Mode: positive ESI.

spec = Spectrum(SpectrumId="F1", Pepmass=176.1433, ChargeState="1+", mzs=[176.143,134.096,135.044,172.859], intensities=[100,28,7,5], assignment=["C12H18N+ (precursor)","C9H12N+ loss of C3H6","",""])
ID: Composition C12H18N+; not identified further. Eluted at 5.7 min.

spec = Spectrum(SpectrumId="F2", Pepmass=176.1433, ChargeState="1+", mzs=[176.143,134.096,135.044,127.900,50.928], intensities=[100,29,6,4,3], assignment=["C12H18N+ (precursor)","C9H12N+ loss of C3H6","","",""])
ID: Composition C12H18N+; not identified further. Eluted at 6.1 min.

spec = Spectrum(SpectrumId="F3", Pepmass=176.1432, ChargeState="1+", mzs=[176.143,134.096,135.044,138.026,147.854,122.846,81.007,168.011], intensities=[100,30,12,4,3,3,3,3], assignment=["C12H18N+ (precursor)","C9H12N+ loss of C3H6","","","","","",""])
ID: Composition C12H18N+; not identified further. Eluted at 6.3 min.

spec = Spectrum(SpectrumId="F4", Pepmass=176.1432, ChargeState="1+", mzs=[176.143,134.097,135.044,53.019], intensities=[100,28,10,2], assignment=["C12H18N+ (precursor)","C9H12N+ loss of C3H6","",""])
ID: Composition C12H18N+; not identified further. Eluted at 6.5 min.

spec = Spectrum(SpectrumId="F5", Pepmass=176.1434, ChargeState="1+", mzs=[176.143,134.096,107.049,135.044,103.968,151.982,68.928], intensities=[100,21,4,3,3,2,2], assignment=["C12H18N+ (precursor)","C9H12N+ loss of C3H6","","","","",""])
ID: Composition C12H18N+; not identified further. Eluted at 6.7 min.

spec = Spectrum(SpectrumId="F6", Pepmass=176.1434, ChargeState="1+", mzs=[176.143,134.096,135.044,153.938,161.934,141.986], intensities=[100,22,3,3,2,2], assignment=["C12H18N+ (precursor)","C9H12N+ loss of C3H6","","","",""])
ID: Composition C12H18N+; not identified further. Eluted at 6.9 min.

spec = Spectrum(SpectrumId="F7", Pepmass=176.1432, ChargeState="1+", mzs=[176.143,134.096,135.044,161.120,153.936], intensities=[100,23,3,2,2], assignment=["C12H18N+ (precursor)","C9H12N+ loss of C3H6","","",""])
ID: Composition C12H18N+; not identified further. Eluted at 7.1 min.

spec = Spectrum(SpectrumId="F8", Pepmass=176.1432, ChargeState="1+", mzs=[176.143,134.096,135.044,81.070,153.936,84.947,110.056,76.977,53.011], intensities=[100,22,6,2,2,2,2,2,2], assignment=["C12H18N+ (precursor)","C9H12N+ loss of C3H6","","C6H9+ loss of C6H9N","","","","",""])
ID: Composition C12H18N+; not identified further. Eluted at 7.3 min.

spec = Spectrum(SpectrumId="F9", Pepmass=176.1432, ChargeState="1+", mzs=[176.143,134.096,135.044,136.087,104.938,84.880,119.160,153.937], intensities=[100,24,3,2,2,2,2,2], assignment=["C12H18N+ (precursor)","C9H12N+ loss of C3H6","","","","","",""])
ID: Composition C12H18N+; not identified further. Eluted at 7.5 min.

spec = Spectrum(SpectrumId="F10", Pepmass=176.1434, ChargeState="1+", mzs=[176.143,134.096,135.044,160.112,153.937,112.144,135.927], intensities=[100,16,2,2,2,1,1], assignment=["C12H18N+ (precursor)","C9H12N+ loss of C3H6","","C11H14N+ loss of CH4","","",""])
ID: Composition C12H18N+; not identified further. Eluted at 8.1 min.

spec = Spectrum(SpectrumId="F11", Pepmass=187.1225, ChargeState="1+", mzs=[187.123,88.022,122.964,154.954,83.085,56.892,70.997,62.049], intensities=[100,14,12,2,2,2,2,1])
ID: No annotation. Eluted at 8.3 min.

spec = Spectrum(SpectrumId="F12", Pepmass=190.1589, ChargeState="1+", mzs=[190.159,148.112,149.023,148.087,134.096,174.128,107.061,149.082,73.989], intensities=[100,18,10,4,1,1,1,1,1], assignment=["C13H20N+ (precursor)","C10H14N+ loss of C3H6","","","C9H12N+ loss of C4H8","C12H16N+ loss of CH4","","",""])
ID: Composition C13H20N+; not identified further. Eluted at 8.3 min.

spec = Spectrum(SpectrumId="F13", Pepmass=176.1433, ChargeState="1+", mzs=[176.143,134.096,153.937,160.112,135.044,161.119,136.086,121.089,135.091,138.846,108.081,120.080,134.071,159.067,54.938], intensities=[100,16,1,1,1,1,1,1,1,1,1,1,1,1,1], assignment=["C12H18N+ (precursor)","C9H12N+ loss of C3H6","","C11H14N+ loss of CH4","","","","","","","C7H10N+ loss of C5H8","C8H10N+ loss of C4H8","","",""])
ID: Composition C12H18N+; not identified further. Eluted at 8.8 min.

spec = Spectrum(SpectrumId="F14", Pepmass=190.1589, ChargeState="1+", mzs=[190.159,148.112,149.023,148.087,134.096,174.128,107.060,173.081,149.082,174.114,105.976,146.097,150.067,157.187,108.055], intensities=[100,16,6,3,2,2,1,1,1,1,1,1,1,1,1], assignment=["C13H20N+ (precursor)","C10H14N+ loss of C3H6","","","C9H12N+ loss of C4H8","C12H16N+ loss of CH4","","","","","","C10H12N+ loss of C3H8","","",""])
ID: Composition C13H20N+; not identified further. Eluted at 8.9 min.

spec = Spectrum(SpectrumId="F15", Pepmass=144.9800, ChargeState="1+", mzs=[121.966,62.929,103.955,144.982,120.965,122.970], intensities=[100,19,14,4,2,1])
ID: Not annotated. Eluted at 8.9 min.

spec = Spectrum(SpectrumId="F16", Pepmass=232.2058, ChargeState="1+", mzs=[232.206,174.128,162.128,148.085,148.112,176.143], intensities=[100,20,7,7,5,5], assignment=["C16H26N+ (precursor)","C12H16N+ loss of C4H10","C11H16N+ loss of C5H10","","C10H14N+ loss of C6H12","C12H18N+ loss of C4H8"])
ID: Composition C16H26N+; not identified further. Eluted at 9.1 min.

spec = Spectrum(SpectrumId="F17", Pepmass=176.1432, ChargeState="1+", mzs=[176.143,134.096,134.071,147.104,153.936,146.096,135.091,136.086,121.088,161.119,159.066,81.963,56.977], intensities=[100,16,1,1,1,1,1,1,1,1,1,1,1], assignment=["C12H18N+ (precursor)","C9H12N+ loss of C3H6","","","","C10H12N+ loss of C2H6","","","","","","",""])
ID: Composition C12H18N+; not identified further. Eluted at 9.1 min.

spec = Spectrum(SpectrumId="F18", Pepmass=199.1803, ChargeState="1+", mzs=[74.097,117.959,199.180,100.076,133.973,169.026], intensities=[100,46,34,27,7,5], assignment=["C4H12N+ loss of C7H11NO","","C11H23N2O+ (precursor)","C5H10NO+ loss of C6H13N","",""])
ID: Ion C11H23N2O+, likely [M+H]+ of C11H22N2O; structure open. Class: Organic carbonic acids and derivatives. Eluted at 9.3 min.
Ranked candidates for C11H22N2O [M+H]+: 3-cyclohexyl-1,1-diethylurea, CCN(CC)C(=O)NC1CCCCC1: 29%; other: 71%

spec = Spectrum(SpectrumId="F19", Pepmass=176.1432, ChargeState="1+", mzs=[176.143,134.096,135.092,105.970,95.939], intensities=[100,7,2,1,1], assignment=["C12H18N+ (precursor)","C9H12N+ loss of C3H6","","",""])
ID: Composition C12H18N+; not identified further. Eluted at 9.4 min.

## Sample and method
Mass spectrometer: Q Exactive
Study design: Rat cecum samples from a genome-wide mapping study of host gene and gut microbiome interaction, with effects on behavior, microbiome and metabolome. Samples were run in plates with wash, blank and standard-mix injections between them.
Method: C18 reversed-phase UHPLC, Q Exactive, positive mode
Run type: blank
Data set: SEED - Rat Cecum
